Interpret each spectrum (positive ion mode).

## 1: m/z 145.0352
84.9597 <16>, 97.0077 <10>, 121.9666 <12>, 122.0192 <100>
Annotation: Not annotated. Observed at 1.7 min.

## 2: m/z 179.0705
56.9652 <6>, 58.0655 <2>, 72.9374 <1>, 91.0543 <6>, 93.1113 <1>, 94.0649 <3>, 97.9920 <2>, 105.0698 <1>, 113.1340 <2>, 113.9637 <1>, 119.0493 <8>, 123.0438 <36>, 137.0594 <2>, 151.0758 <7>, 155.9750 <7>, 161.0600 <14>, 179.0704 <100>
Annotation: Ion C10H11O3+, likely [M+H]+ of C10H10O3; structure open. Observed at 2.2 min.
Possible structures for C10H10O3 [M+H]+ (probability): 5,6-dihydroxy-2-methyl-2,3-dihydroinden-1-one, CC1Cc2cc(O)c(O)cc2C1=O: 17% | 3-(3,4-dihydroxyphenyl)-2-methylprop-2-enal, CC(C=O)=Cc1ccc(O)c(O)c1: 4% | 6,7-dihydroxy-3,4-dihydro-2H-naphthalen-1-one, O=C1CCCc2cc(O)c(O)cc21: 3% | none of these: 76%
Assigned peaks: 91.0543 = C7H7+ (loss of C3H4O3) | 119.0493 = C8H7O+ (loss of C2H4O2) | 123.0438 = C7H7O2+ (loss of C3H4O) | 137.0594 = C8H9O2+ (loss of C2H2O) | 151.0758 = C9H11O2+ (loss of CO) | 161.0600 = C10H9O2+ (loss of H2O) | 179.0704 = precursor

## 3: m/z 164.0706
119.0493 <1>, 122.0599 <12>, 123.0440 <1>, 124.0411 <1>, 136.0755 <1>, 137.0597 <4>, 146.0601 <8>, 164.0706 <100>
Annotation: Ion formula C9H10NO2+; adduct and structure open. Observed at 1.2 min.
Assigned peaks: 119.0493 = C8H7O+ (loss of CH3NO) | 122.0599 = C7H8NO+ (loss of C2H2O) | 123.0440 = C7H7O2+ (loss of C2H3N) | 136.0755 = C8H10NO+ (loss of CO) | 137.0597 = C8H9O2+ (loss of HCN) | 146.0601 = C9H8NO+ (loss of H2O) | 164.0706 = precursor

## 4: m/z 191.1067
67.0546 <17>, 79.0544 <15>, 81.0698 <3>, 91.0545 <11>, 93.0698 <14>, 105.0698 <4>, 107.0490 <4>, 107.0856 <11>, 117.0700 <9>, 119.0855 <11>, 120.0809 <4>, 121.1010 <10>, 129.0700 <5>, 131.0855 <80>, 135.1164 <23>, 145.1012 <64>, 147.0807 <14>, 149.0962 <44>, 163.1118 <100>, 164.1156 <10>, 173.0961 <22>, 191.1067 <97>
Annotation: Ion formula C12H15O2+; adduct and structure open. May be an in-source fragment. Observed at 2.7 min.
Assigned peaks: 67.0546 = C5H7+ | 79.0544 = C6H7+ | 91.0545 = C7H7+ | 93.0698 = C7H9+ (loss of C5H6O2) | 107.0490 = C7H7O+ (loss of C5H8O) | 107.0856 = C8H11+ (loss of C4H4O2) | 117.0700 = C9H9+ (loss of C3H6O2) | 119.0855 = C9H11+ (loss of C3H4O2) | 121.1010 = C9H13+ (loss of C3H2O2) | 129.0700 = C10H9+ (loss of C2H6O2) | 131.0855 = C10H11+ (loss of C2H4O2) | 135.1164 = C10H15+ (loss of C2O2) | 145.1012 = C11H13+ (loss of CH2O2) | 147.0807 = C10H11O+ (loss of C2H4O) | 149.0962 = C10H13O+ (loss of C2H2O) | 163.1118 = C11H15O+ (loss of CO) | 173.0961 = C12H13O+ (loss of H2O) | 191.1067 = precursor

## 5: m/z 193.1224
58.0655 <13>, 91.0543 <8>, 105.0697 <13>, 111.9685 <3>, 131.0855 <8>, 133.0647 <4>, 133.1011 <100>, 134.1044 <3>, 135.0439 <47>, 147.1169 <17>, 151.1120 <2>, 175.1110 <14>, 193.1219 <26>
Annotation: Ion formula C12H17O2+; adduct and structure open. Observed at 2.6 min.
Assigned peaks: 91.0543 = C7H7+ | 105.0697 = C8H9+ (loss of C4H8O2) | 131.0855 = C10H11+ (loss of C2H6O2) | 133.1011 = C10H13+ (loss of C2H4O2) | 135.0439 = C8H7O2+ (loss of C4H10) | 147.1169 = C11H15+ (loss of CH2O2) | 175.1110 = C12H15O+ (loss of H2O) | 193.1219 = precursor

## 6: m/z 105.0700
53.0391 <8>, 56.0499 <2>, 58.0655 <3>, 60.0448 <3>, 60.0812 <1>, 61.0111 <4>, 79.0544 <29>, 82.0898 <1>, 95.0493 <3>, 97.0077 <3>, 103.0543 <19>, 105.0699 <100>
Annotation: Ion formula C8H9+; adduct and structure open. Observed at 0.7 min.
Possible structures for C8H10O [M+H-H2O]+ (probability): 1-Phenylethanol, CC(O)c1ccccc1: 25% | 2-Phenylethanol, OCCc1ccccc1: 9% | none of these: 66%
Assigned peaks: 53.0391 = C4H5+ (loss of C4H4) | 79.0544 = C6H7+ (loss of C2H2) | 105.0699 = precursor

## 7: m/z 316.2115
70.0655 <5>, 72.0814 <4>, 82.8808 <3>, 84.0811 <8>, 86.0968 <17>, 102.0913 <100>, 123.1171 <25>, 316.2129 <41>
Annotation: Ion C16H30NO5+, likely [M+H]+ of C16H29NO5; structure open. Likely class: Fatty Acyls. Observed at 2.0 min.
Possible structures for C16H29NO5 [M+H]+ (probability): COC(=O)CCC(=O)OCCN1C(C)(C)CC(O)CC1(C)C: 10% | CC1(C)CC(OC(=O)CCCC(=O)O)CC(C)(C)N1CCO (in silico): 4% | COC(=O)CCC(=O)OC1CC(C)(C)N(CCO)C(C)(C)C1 (in silico): 4% | none of these: 82%
Assigned peaks: 70.0655 = C4H8N+ | 72.0814 = C4H10N+ | 84.0811 = C5H10N+ | 86.0968 = C5H12N+ | 102.0913 = C5H12NO+ | 123.1171 = C9H15+ | 316.2129 = precursor

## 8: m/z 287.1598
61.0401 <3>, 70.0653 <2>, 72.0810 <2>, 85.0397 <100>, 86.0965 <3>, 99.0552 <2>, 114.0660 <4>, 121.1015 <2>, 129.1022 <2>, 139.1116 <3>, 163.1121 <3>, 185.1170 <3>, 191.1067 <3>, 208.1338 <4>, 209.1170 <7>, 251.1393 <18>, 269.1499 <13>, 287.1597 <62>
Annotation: Ion C13H23N2O5+, likely [M+H]+ of C13H22N2O5; structure open. Observed at 2.6 min.
Possible structures for C13H22N2O5 [M+H]+ (probability): O=C(O)CCCCCCCC(C(=O)O)C1CNC(=O)N1 (in silico): 13% | none of these: 87%
Assigned peaks: 85.0397 = C3H5N2O+ | 208.1338 = C12H18NO2+ (loss of CH5NO3) | 209.1170 = C12H17O3+ (loss of CH6N2O2) | 251.1393 = C13H19N2O3+ (loss of 2 H2O) | 269.1499 = C13H21N2O4+ (loss of H2O) | 287.1597 = precursor

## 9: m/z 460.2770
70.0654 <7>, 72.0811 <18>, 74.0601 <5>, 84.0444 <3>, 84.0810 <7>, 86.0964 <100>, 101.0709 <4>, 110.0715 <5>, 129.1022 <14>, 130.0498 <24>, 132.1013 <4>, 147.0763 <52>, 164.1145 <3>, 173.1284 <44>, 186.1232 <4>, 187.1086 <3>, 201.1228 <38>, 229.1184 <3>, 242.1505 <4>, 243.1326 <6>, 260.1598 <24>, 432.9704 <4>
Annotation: Ion C20H38N5O7+, likely [M+H]+ of C20H37N5O7; structure open. Observed at 2.4 min.
Assigned peaks: 70.0654 = C4H8N+ | 72.0811 = C4H10N+ | 74.0601 = C3H8NO+ | 84.0810 = C5H10N+ | 86.0964 = C5H12N+ | 101.0709 = C4H9N2O+ | 110.0715 = C5H8N3+ | 129.1022 = C6H13N2O+ | 130.0498 = C5H8NO3+ | 132.1013 = C6H14NO2+ | 147.0763 = C5H11N2O3+ | 173.1284 = C8H17N2O2+ | 201.1228 = C9H17N2O3+ | 260.1598 = C11H22N3O4+

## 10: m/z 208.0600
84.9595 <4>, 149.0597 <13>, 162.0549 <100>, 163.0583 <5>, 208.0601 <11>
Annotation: Ion C10H10NO4+, likely [M+H]+ of C10H9NO4; structure open. Observed at 1.9 min.
Assigned peaks: 149.0597 = C9H9O2+ (loss of CHNO2) | 162.0549 = C9H8NO2+ (loss of CH2O2) | 208.0601 = precursor

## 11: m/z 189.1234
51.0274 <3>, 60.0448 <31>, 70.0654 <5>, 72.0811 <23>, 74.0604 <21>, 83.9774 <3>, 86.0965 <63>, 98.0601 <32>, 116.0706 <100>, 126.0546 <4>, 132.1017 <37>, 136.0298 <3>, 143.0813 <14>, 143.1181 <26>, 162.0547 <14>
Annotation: Ion C8H17N2O3+, likely [M+H]+ of C8H16N2O3; structure open. Likely class: Carboxylic acids and derivatives. Observed at 0.7 min.
Assigned peaks: 60.0448 = C2H6NO+ | 70.0654 = C4H8N+ | 72.0811 = C4H10N+ | 74.0604 = C3H8NO+ | 86.0965 = C5H12N+ | 98.0601 = C5H8NO+ (loss of C3H9NO2) | 116.0706 = C5H10NO2+ (loss of C3H7NO) | 126.0546 = C6H8NO2+ (loss of C2H9NO) | 132.1017 = C6H14NO2+ (loss of C2H3NO) | 143.0813 = C6H11N2O2+ (loss of C2H6O) | 143.1181 = C7H15N2O+ (loss of CH2O2)

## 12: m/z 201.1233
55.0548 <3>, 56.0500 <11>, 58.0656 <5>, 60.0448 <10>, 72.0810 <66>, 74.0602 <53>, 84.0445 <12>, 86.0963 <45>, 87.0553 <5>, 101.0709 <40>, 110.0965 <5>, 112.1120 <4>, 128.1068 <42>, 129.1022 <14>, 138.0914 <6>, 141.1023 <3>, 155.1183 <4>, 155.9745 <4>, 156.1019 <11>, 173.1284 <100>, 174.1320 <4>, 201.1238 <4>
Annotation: Ion formula C9H17N2O3+; adduct and structure open. Likely class: Carboxylic acids and derivatives. Observed at 2.1 min.
Assigned peaks: 56.0500 = C3H6N+ | 58.0656 = C3H8N+ | 60.0448 = C2H6NO+ | 72.0810 = C4H10N+ | 74.0602 = C3H8NO+ | 84.0445 = C4H6NO+ | 86.0963 = C5H12N+ | 87.0553 = C3H7N2O+ | 101.0709 = C4H9N2O+ | 110.0965 = C7H12N+ (loss of C2H5NO3) | 128.1068 = C7H14NO+ (loss of C2H3NO2) | 129.1022 = C6H13N2O+ (loss of C3H4O2) | 138.0914 = C8H12NO+ (loss of CH5NO2) | 156.1019 = C8H14NO2+ (loss of CH3NO) | 173.1284 = C8H17N2O2+ (loss of CO) | 201.1238 = precursor

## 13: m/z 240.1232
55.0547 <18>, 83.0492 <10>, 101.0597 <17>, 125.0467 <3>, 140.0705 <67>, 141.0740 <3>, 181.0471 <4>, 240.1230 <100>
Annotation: Ion formula C12H18NO4+; adduct and structure open. Observed at 1.0 min.
Possible structures for C12H17NO4 [M+H]+ (probability): CCc1c(O)c(=O)ccn1CCCCC(=O)O (in silico): 17% | none of these: 83%
Assigned peaks: 55.0547 = C4H7+ | 83.0492 = C5H7O+ | 101.0597 = C5H9O2+ | 140.0705 = C7H10NO2+ | 240.1230 = precursor

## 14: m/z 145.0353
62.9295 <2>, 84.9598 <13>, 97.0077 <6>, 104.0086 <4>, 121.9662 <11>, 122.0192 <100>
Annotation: Unknown. Observed at 1.9 min.

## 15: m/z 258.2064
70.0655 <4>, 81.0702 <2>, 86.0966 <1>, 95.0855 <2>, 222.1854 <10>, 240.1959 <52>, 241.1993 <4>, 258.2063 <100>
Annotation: Ion C14H28NO3+, likely [M+H]+ of C14H27NO3; structure open. Observed at 2.6 min.
Possible structures for C14H27NO3 [M+H]+ (probability): CC1NC(CCCCCCCC(=O)O)CCC1O: 21% | none of these: 79%
Assigned peaks: 70.0655 = C4H8N+ | 95.0855 = C7H11+ | 222.1854 = C14H24NO+ (loss of 2 H2O) | 240.1959 = C14H26NO2+ (loss of H2O) | 258.2063 = precursor

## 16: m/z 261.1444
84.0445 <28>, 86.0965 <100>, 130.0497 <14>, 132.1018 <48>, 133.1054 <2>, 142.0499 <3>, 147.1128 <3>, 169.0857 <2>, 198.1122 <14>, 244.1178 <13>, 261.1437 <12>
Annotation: Putatively gamma-Glutamylleucine (C11H20N2O5, [M+H]+): CC(C)CC(NC(=O)CCC(N)C(=O)O)C(=O)O No standard was run, so an isomer is possible. Observed at 1.1 min.
Assigned peaks: 84.0445 = C4H6NO+ | 86.0965 = C5H12N+ | 130.0497 = C5H8NO3+ | 132.1018 = C6H14NO2+ | 142.0499 = C6H8NO3+ | 169.0857 = C9H13O3+ (loss of C2H8N2O2) | 198.1122 = C10H16NO3+ (loss of CH5NO2) | 244.1178 = C11H18NO5+ (loss of NH3) | 261.1437 = precursor

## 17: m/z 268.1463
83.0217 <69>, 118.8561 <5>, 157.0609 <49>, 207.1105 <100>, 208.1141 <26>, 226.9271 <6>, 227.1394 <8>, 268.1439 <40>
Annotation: Unassigned. Observed at 2.0 min.

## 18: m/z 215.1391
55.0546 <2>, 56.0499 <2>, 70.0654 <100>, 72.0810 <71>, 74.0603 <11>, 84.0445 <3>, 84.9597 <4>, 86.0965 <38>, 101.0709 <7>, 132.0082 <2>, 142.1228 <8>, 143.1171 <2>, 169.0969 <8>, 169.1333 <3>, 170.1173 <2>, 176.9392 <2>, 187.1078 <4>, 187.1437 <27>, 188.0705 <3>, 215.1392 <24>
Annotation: Ion formula C10H19N2O3+; adduct and structure open. Observed at 2.6 min.
Assigned peaks: 70.0654 = C4H8N+ | 72.0810 = C4H10N+ | 74.0603 = C3H8NO+ | 86.0965 = C5H12N+ | 101.0709 = C4H9N2O+ | 142.1228 = C8H16NO+ (loss of C2H3NO2) | 169.0969 = C8H13N2O2+ (loss of C2H6O) | 187.1437 = C9H19N2O2+ (loss of CO) | 215.1392 = precursor

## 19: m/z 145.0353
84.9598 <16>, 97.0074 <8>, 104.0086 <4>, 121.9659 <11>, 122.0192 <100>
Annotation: Unknown. Observed at 1.4 min.

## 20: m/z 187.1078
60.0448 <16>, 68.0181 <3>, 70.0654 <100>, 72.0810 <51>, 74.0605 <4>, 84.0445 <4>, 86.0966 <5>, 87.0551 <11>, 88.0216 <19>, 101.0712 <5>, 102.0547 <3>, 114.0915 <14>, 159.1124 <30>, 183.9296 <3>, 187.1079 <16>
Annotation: Ion formula C8H15N2O3+; adduct and structure open. Likely class: Carboxylic acids and derivatives. Observed at 2.5 min.
Possible structures for C8H14N2O3 [M+H]+ (probability): 3-(hydroxymethyl)-6-propan-2-ylpiperazine-2,5-dione, CC(C)C1NC(=O)C(CO)NC1=O: 38% | none of these: 62%
Assigned peaks: 60.0448 = C2H6NO+ | 70.0654 = C4H8N+ | 72.0810 = C4H10N+ | 86.0966 = C5H12N+ | 87.0551 = C3H7N2O+ | 101.0712 = C4H9N2O+ (loss of C4H6O2) | 114.0915 = C6H12NO+ (loss of C2H3NO2) | 159.1124 = C7H15N2O2+ (loss of CO) | 187.1079 = precursor

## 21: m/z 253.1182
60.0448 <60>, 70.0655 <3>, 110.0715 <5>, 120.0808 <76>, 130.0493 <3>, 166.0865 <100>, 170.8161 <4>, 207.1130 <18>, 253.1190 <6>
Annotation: Tentative: Ser-phe (C12H16N2O4, [M+H]+), C(O)C(N)C(=O)NC(Cc1ccccc1)C(=O)O, or a close isomer. Compound class: Organic acids and derivatives / Carboxylic acids and derivatives. Observed at 0.8 min.
Assigned peaks: 60.0448 = C2H6NO+ | 70.0655 = C4H8N+ | 120.0808 = C8H10N+ | 166.0865 = C9H12NO2+ (loss of C3H5NO2) | 207.1130 = C11H15N2O2+ (loss of CH2O2) | 253.1190 = precursor

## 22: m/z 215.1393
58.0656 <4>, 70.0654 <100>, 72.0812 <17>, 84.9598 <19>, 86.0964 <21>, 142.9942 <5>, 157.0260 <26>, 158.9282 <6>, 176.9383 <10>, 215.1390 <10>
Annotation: Ion C10H19N2O3+, likely [M+H]+ of C10H18N2O3; structure open. Likely class: Carboxylic acids and derivatives. Observed at 2.0 min.
Possible structures for C10H18N2O3 [M+H]+ (probability): H-Pro-Val-OH, CC(C)C(NC(=O)C1CCCN1)C(=O)O: 31% | none of these: 69%
Assigned peaks: 58.0656 = C3H8N+ | 70.0654 = C4H8N+ | 72.0812 = C4H10N+ | 86.0964 = C5H12N+ | 215.1390 = precursor

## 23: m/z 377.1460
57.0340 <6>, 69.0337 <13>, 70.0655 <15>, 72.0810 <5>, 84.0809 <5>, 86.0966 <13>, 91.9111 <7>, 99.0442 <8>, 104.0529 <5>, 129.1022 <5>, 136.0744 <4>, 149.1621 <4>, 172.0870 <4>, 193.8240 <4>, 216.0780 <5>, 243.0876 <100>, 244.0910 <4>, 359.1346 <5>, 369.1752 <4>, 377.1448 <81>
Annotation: [M+H]+ of C17H20N4O6. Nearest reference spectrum Riboflavin, Cc1cc2nc3c(O)nc(=O)nc-3n(CC(O)C(O)C(O)CO)c2cc1C; the fit is partial, so an isomer is as likely. Observed at 2.5 min.
Assigned peaks: 57.0340 = C3H5O+ | 69.0337 = C4H5O+ | 99.0442 = C5H7O2+ | 172.0870 = C10H10N3+ | 243.0876 = C12H11N4O2+ | 359.1346 = C17H19N4O5+ (loss of H2O) | 377.1448 = precursor

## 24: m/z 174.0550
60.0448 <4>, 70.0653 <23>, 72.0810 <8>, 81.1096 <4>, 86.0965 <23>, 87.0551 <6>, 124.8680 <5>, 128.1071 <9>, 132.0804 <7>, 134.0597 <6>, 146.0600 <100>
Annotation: Ion formula C10H8NO2+; adduct and structure open. Observed at 2.4 min.
Possible structures (probability): 2-quinolinecarboxylic acid, O=C(O)c1ccc2ccccc2n1 as [M+H]+: 17% | 5-hydroxyindole-3-acetic acid, O=C(O)Cc1c[nH]c2ccc(O)cc12 as [M+H-H2O]+: 11% | none of these: 72%
Assigned peaks: 146.0600 = C9H8NO+ (loss of CO)

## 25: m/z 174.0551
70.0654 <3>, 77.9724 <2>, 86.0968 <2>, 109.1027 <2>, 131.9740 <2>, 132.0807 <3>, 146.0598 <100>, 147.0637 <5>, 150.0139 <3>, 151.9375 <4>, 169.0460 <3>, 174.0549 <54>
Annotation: Ion formula C10H8NO2+; adduct and structure open. Observed at 1.1 min.
Possible structures (probability): N-Phenylmaleimide, O=C1C=CC(=O)N1c1ccccc1 as [M+H]+: 9% | (2-oxo-2,3-dihydro-1H-indol-3-yl)acetic acid, O=C(O)CC1C(O)=Nc2ccccc21 as [M+H-H2O]+: 6% | none of these: 85%
Assigned peaks: 146.0598 = C9H8NO+ (loss of CO) | 174.0549 = precursor

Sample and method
Source: Rattus norvegicus
Mass spectrometer: Q Exactive
Sample: extract: 50% MeOH; method: C18 reverse phase, positive mode, Q Exactive; setting: site NY; material: cecum
Title: CMI - SEED - Cecum Metabolomics
